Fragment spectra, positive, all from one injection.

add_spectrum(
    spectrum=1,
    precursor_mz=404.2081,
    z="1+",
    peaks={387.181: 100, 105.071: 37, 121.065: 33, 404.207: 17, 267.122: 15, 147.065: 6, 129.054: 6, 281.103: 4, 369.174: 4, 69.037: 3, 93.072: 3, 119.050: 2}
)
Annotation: Ion C22H30NO6+, likely [M+NH4]+ of C22H26O6; structure open. (p = 0.99). Elutes at 0.6 min.
Peak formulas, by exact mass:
- 404.207 C22H30NO6+ (precursor)
- 387.181 C22H27O6+ (NH3 lost)
- 281.103 C14H17O6+
- 267.122 C14H19O5+
- 147.065 C6H11O4+
- 129.054 C6H9O3+
- 121.065 C8H9O+
- 105.071 C8H9+
Candidates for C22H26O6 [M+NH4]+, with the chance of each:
- Cc1ccc(C2OC3COC(c4ccc(C)cc4)OC3C(C(O)CO)O2)cc1, p=0.47
- Cc1cccc(C2OC3COC(c4cccc(C)c4)OC3C(C(O)CO)O2)c1, p=0.06
- Cc1ccccc1C1OC2COC(c3ccccc3C)OC2C(C(O)CO)O1, p=0.05
- Cc1ccc(C2OCC(C3OC(c4ccc(C)cc4)OC3C(O)CO)O2)cc1, p=0.04
- other, p=0.38

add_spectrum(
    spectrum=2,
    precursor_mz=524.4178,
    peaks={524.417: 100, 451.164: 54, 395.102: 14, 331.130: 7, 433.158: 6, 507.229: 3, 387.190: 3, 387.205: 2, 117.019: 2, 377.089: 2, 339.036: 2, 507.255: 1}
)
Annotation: Not annotated. Elutes at 0.9 min.

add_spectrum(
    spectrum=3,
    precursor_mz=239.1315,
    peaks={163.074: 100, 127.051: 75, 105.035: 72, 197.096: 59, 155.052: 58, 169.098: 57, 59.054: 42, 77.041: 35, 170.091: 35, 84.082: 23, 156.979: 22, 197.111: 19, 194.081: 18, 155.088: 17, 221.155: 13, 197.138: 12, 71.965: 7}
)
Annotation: Unassigned. Elutes at 1.0 min.

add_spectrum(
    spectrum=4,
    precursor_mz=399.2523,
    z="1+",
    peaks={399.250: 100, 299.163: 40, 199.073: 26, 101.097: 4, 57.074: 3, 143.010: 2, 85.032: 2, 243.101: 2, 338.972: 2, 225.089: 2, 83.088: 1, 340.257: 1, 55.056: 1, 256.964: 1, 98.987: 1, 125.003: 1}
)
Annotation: Neutral formula C18H39O7P ([M+H]+); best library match Tri(butoxyethyl)phosphate, SMILES CCCCOCCOP(=O)(OCCOCCCC)OCCOCCCC. Compound class: Organic phosphoric acids and derivatives. Elutes at 1.2 min.
Peak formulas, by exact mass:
- 399.250 C18H40O7P+ (precursor)
- 299.163 C12H28O6P+
- 225.089 C8H18O5P+
- 199.073 C6H16O5P+
- 143.010 C2H8O5P+
- 101.097 C6H13O+

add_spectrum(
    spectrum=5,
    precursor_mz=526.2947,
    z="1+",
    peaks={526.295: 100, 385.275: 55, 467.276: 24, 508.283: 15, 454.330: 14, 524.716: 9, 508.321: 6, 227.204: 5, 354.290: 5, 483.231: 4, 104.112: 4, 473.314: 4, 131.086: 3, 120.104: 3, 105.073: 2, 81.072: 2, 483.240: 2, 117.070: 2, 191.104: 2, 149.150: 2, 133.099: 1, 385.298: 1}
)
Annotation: [M+H]+ of LPE 22:6, C27H44NO7P (rule-based lipid annotation). Double-bond position and branching are not determined. Elutes at 1.3 min.
Peak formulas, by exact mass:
- 526.295 C27H45NO7P+ (precursor)
- 508.283 C27H43NO6P+ (H2O lost)
- 385.275 C25H37O3+
- 131.086 C10H11+

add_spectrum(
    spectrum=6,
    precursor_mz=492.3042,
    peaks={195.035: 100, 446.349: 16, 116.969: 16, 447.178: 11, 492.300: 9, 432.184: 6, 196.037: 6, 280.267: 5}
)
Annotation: Unknown. Elutes at 1.4 min.

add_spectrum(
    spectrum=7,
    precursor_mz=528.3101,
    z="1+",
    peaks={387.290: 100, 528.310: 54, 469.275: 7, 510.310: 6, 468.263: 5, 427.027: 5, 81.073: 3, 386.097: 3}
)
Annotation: [M+H]+ of LPE 22:5, C27H46NO7P (rule-based lipid annotation). Elutes at 1.5 min.
Peak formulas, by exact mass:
- 528.310 C27H47NO7P+ (precursor)
- 469.275 C25H42O6P+ (C2H5NO lost)
- 387.290 C25H39O3+

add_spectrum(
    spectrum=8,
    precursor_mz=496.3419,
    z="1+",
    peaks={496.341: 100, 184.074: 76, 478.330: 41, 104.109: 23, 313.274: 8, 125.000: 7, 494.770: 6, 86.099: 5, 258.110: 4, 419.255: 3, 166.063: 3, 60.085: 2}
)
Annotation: C24H50NO7P, seen as [M+H]+: LPC 16:0. Compound class: lysophosphatidylcholine. Elutes at 1.6 min.
Peak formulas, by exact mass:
- 496.341 C24H51NO7P+ (precursor)
- 478.330 C24H49NO6P+ (H2O lost)
- 419.255 C21H40O6P+ (C3H11NO lost)
- 313.274 C19H37O3+
- 258.110 C8H21NO6P+
- 184.074 C5H15NO4P+
- 166.063 C5H13NO3P+
- 125.000 C2H6O4P+

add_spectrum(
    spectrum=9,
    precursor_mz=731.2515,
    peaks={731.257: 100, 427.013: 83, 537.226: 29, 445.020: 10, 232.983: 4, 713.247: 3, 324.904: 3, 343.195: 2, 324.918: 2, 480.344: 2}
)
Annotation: Unassigned. Elutes at 1.8 min.

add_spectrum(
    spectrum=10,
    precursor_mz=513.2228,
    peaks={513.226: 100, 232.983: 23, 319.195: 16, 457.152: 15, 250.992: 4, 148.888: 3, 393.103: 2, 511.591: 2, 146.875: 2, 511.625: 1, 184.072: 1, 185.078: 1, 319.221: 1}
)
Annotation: No confident match or formula. Elutes at 1.9 min.

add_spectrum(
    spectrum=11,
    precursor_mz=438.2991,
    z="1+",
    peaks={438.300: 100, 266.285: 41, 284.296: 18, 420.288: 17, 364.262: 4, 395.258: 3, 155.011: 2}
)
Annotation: [M+H]+ of LPE O-16:1, C21H44NO6P; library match, given at the level the spectrum supports. (ether lysophosphatidylethanolamine). Elutes at 1.9 min.
Peak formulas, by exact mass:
- 438.300 C21H45NO6P+ (precursor)
- 420.288 C21H43NO5P+ (H2O lost)
- 364.262 C18H39NO4P+ (C3H6O2 lost)
- 284.296 C18H38NO+
- 266.285 C18H36N+
- 155.011 C3H8O5P+

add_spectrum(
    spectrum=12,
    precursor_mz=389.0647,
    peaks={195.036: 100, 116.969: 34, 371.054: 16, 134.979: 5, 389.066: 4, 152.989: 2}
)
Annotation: Unknown. Elutes at 2.2 min.

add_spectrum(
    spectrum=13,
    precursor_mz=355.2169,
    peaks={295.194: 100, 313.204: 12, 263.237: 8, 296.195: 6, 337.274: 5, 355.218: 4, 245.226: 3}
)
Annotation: Unassigned. Elutes at 2.2 min.

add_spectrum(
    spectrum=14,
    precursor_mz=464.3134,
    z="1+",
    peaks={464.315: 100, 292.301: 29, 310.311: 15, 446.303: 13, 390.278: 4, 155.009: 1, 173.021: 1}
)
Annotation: Lipid LPE O-18:2 (C23H46NO6P, [M+H]+); chains and positions are not fixed. (p = 0.95). Elutes at 2.3 min.
Peak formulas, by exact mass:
- 464.315 C23H47NO6P+ (precursor)
- 446.303 C23H45NO5P+ (H2O lost)
- 390.278 C20H41NO4P+ (C3H6O2 lost)
- 310.311 C20H40NO+
- 292.301 C20H38N+

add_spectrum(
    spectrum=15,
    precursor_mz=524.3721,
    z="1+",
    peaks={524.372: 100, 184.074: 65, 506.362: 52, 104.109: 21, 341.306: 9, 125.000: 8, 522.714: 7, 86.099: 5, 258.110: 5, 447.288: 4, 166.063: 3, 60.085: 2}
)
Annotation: lysophosphatidylcholine; LPC 18:0; C26H54NO7P; [M+H]+. Elutes at 2.4 min.
Peak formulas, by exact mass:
- 524.372 C26H55NO7P+ (precursor)
- 506.362 C26H53NO6P+ (H2O lost)
- 447.288 C23H44O6P+ (C3H11NO lost)
- 341.306 C21H41O3+
- 258.110 C8H21NO6P+
- 184.074 C5H15NO4P+
- 166.063 C5H13NO3P+
- 125.000 C2H6O4P+

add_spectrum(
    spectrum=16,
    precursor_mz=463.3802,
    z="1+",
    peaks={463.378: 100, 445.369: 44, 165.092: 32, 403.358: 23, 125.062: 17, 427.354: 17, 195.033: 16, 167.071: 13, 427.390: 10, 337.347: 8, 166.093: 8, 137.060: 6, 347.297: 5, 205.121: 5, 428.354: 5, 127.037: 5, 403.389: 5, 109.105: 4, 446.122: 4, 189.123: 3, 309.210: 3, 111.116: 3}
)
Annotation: Composition C29H51O4+; not identified further. (p = 0.93). Elutes at 2.7 min.
Peak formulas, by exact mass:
- 463.378 C29H51O4+ (precursor)
- 445.369 C29H49O3+ (H2O lost)
- 403.358 C27H47O2+ (C2H4O2 lost)
- 347.297 C23H39O2+
- 337.347 C23H45O+
- 167.071 C9H11O3+
- 165.092 C10H13O2+
- 137.060 C8H9O2+
Candidates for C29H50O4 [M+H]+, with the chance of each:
- Alpha-Tocospiro A, CC(=O)C1(O)C(C)=C(C)C(=O)C12CCC(C)(CCCC(C)CCCC(C)CCCC(C)C)O2, p=0.05
- Cc1c(C)c2c(c(C)c1O)CCC(C)(CCCC(C)CC(O)CC(C)CCCC(C)(C)O)O2, p=0.05
- Cc1c(C)c2c(c(C)c1O)CC(OO)C(C)(CCCC(C)CCCC(C)CCCC(C)C)O2, p=0.04
- other, p=0.86

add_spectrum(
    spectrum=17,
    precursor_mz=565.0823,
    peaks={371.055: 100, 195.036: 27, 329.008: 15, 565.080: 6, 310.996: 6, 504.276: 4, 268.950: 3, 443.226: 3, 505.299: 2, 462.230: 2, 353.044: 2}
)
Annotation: Not annotated. Elutes at 2.9 min.

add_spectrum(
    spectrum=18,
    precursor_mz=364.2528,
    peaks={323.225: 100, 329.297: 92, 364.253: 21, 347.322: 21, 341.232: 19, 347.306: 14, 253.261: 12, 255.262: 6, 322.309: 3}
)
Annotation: Unassigned. Elutes at 3.1 min.

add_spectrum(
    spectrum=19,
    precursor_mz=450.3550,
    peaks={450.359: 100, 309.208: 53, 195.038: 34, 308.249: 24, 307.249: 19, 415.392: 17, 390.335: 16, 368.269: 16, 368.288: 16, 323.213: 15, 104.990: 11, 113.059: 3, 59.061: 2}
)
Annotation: Unknown. Elutes at 3.2 min.

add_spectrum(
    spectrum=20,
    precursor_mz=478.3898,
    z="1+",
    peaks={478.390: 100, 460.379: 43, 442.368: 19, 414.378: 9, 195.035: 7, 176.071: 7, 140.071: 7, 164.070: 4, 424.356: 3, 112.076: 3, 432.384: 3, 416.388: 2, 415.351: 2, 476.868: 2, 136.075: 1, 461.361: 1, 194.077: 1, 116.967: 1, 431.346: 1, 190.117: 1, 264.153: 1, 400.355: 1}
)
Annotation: Composition C29H52NO4+; not identified further. (p = 0.99). Elutes at 3.4 min.
Peak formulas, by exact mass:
- 478.390 C29H52NO4+ (precursor)
- 460.379 C29H50NO3+ (H2O lost)
- 442.368 C29H48NO2+ (2 H2O lost)
- 432.384 C28H50NO2+ (CH2O2 lost)
- 416.388 C28H50NO+ (CH2O3 lost)
- 176.071 C10H10NO2+
- 164.070 C9H10NO2+
- 140.071 C7H10NO2+
- 112.076 C6H10NO+

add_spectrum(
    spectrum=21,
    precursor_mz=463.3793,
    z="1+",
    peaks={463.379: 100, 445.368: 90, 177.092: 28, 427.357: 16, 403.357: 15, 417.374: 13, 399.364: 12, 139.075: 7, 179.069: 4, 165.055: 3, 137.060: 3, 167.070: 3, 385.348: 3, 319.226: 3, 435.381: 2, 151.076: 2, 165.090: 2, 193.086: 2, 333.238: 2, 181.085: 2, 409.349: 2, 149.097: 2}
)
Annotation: Composition C29H51O4+; not identified further. (p = 1.00). Elutes at 3.4 min.
Peak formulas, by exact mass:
- 463.379 C29H51O4+ (precursor)
- 445.368 C29H49O3+ (H2O lost)
- 427.357 C29H47O2+ (2 H2O lost)
- 417.374 C28H49O2+ (CH2O2 lost)
- 403.357 C27H47O2+ (C2H4O2 lost)
- 399.364 C28H47O+ (CH2O2 + H2O lost)
- 177.092 C11H13O2+
- 139.075 C8H11O2+

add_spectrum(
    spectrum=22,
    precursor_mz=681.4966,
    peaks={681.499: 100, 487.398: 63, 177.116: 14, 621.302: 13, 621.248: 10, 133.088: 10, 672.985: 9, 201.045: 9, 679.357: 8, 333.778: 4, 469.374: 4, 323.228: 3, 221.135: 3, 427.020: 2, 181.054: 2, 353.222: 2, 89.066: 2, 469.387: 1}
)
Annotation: Unassigned. Elutes at 3.5 min.

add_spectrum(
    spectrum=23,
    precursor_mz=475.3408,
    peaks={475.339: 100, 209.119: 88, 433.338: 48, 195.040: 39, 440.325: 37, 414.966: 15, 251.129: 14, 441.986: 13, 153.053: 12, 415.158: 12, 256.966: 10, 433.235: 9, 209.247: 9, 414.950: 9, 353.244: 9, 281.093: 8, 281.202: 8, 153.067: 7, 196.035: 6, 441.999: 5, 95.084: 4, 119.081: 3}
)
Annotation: No confident match or formula. Elutes at 3.6 min.

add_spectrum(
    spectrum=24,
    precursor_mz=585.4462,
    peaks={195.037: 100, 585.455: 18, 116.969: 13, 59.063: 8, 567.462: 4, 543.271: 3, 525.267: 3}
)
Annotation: Unassigned. Elutes at 3.6 min.

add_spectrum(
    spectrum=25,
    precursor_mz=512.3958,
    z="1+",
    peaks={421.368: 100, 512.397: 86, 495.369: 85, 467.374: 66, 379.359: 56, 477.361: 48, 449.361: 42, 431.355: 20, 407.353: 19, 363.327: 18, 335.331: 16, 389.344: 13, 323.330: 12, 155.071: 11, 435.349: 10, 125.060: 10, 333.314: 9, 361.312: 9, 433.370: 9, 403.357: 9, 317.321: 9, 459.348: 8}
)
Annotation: Ion C29H54NO6+, likely [M+NH4]+ of C29H50O6; structure open. (p = 0.88). Elutes at 3.8 min.
Peak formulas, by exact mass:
- 512.397 C29H54NO6+ (precursor)
- 495.369 C29H51O6+ (NH3 lost)
- 477.361 C29H49O5+ (H2O + NH3 lost)
- 467.374 C28H51O5+ (CH3NO lost)
- 459.348 C29H47O4+ (2 H2O + NH3 lost)
- 435.349 C27H47O4+ (C2H7NO2 lost)
- 433.370 C28H49O3+ (CH5NO3 lost)
- 431.355 C28H47O3+ (CH7NO3 lost)
- 421.368 C27H49O3+ (C2H5NO3 lost)
- 407.353 C26H47O3+
- 403.357 C27H47O2+
- 389.344 C26H45O2+
- 379.359 C25H47O2+
- 363.327 C24H43O2+
- 361.312 C24H41O2+
- 335.331 C23H43O+
- 323.330 C22H43O+
- 317.321 C23H41+
- 155.071 C8H11O3+
- 125.060 C7H9O2+

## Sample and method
Species named by the depositors: Homo sapiens/Rattus norvegicus
Method: QTOF positive mode
Dataset: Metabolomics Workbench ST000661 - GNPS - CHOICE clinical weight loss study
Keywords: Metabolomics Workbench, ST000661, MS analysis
